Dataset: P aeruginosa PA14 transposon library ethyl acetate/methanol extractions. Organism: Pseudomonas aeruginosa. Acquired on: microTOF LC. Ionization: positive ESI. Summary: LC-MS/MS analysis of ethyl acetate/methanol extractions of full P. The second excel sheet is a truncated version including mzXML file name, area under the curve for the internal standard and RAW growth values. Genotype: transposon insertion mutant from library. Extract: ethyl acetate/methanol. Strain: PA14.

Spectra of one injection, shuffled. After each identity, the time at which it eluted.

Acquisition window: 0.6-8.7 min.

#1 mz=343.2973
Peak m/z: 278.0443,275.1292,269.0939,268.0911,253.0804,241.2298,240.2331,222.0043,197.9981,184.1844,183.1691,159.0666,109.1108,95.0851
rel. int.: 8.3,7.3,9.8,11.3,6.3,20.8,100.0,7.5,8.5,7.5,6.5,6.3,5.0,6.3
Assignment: The ion is C19H39N2O3+. Confidence 0.92. RT 3.65 min.
Fragment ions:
- 95.0851 C7H11+
- 240.2331 C15H30NO+ (loss of C4H9NO2)
- 241.2298 C14H29N2O+ (loss of C5H10O2)

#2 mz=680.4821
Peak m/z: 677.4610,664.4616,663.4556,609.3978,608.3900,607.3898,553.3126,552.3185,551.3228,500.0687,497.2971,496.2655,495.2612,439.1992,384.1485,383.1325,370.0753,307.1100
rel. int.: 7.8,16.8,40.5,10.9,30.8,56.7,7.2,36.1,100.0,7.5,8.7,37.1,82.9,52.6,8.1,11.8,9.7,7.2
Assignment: The ion is C42H67NO4P+. Confidence 0.94. RT 7.35 min.
Fragment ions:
- 439.1992 C26H32O4P+
- 495.2612 C30H40O4P+ (loss of C12H27N)
- 551.3228 C34H48O4P+ (loss of C8H19N)
- 552.3185 C33H47NO4P+ (loss of C9H20)
- 607.3898 C38H56O4P+ (loss of C4H11N)
- 608.3900 C37H55NO4P+ (loss of C5H12)
- 663.4556 C42H64O4P+ (loss of NH3)

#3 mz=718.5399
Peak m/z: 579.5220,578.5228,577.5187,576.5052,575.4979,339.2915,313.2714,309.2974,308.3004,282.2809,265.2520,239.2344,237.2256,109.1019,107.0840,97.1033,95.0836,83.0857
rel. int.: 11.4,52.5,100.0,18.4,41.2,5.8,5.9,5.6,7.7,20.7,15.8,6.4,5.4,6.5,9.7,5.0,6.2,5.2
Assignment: Likely formula C39H76NO8P ([M+H]+, ion C39H77NO8P+). Class: Glycerophospholipids. Confidence 0.94. RT 6.45 min.
Fragment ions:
- 83.0857 C6H11+
- 95.0836 C7H11+
- 107.0840 C8H11+
- 109.1019 C8H13+
- 239.2344 C16H31O+
- 265.2520 C18H33O+
- 282.2809 C18H36NO+
- 313.2714 C19H37O3+
- 339.2915 C21H39O3+
- 577.5187 C37H69O4+ (loss of C2H8NO4P)
- 578.5228 C33H73NO4P+ (loss of C6H4O4)

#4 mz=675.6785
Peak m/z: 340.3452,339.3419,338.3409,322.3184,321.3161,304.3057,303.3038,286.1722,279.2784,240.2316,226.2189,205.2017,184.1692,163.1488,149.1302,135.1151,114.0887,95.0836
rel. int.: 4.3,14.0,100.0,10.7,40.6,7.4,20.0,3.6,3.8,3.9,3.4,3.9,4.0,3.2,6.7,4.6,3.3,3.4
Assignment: The ion is C44H87N2O2+. Class: Fatty Acyls. Confidence 1.00. RT 7.18 min.
Fragment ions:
- 135.1151 C10H15+
- 149.1302 C6H17N2O2+
- 321.3161 C22H41O+
- 338.3409 C22H44NO+

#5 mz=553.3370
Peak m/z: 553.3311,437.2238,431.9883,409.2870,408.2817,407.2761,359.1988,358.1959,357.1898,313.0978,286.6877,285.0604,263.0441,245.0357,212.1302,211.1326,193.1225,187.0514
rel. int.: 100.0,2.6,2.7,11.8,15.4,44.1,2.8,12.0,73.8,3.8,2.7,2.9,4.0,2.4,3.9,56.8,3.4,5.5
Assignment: Likely formula C28H50O9 ([M+Na]+, ion C28H50NaO9+). Confidence 0.95. RT 5.59 min.
Structure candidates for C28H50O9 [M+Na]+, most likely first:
- CCCCCCC=CCC(CC(=O)OC(CCCCCCC)CC(=O)O)OC1OC(C)C(O)C(O)C1O: 0.12
- CCCCCCCC=CC(CC(=O)O)OC(=O)CC(CCCCCCC)OC1OC(C)C(O)C(O)C1O (in silico): 0.11
- other: 0.77
Fragment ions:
- 193.1225 C12H17O2+
- 407.2761 C22H40NaO5+ (loss of C6H10O4)
- 553.3311 precursor
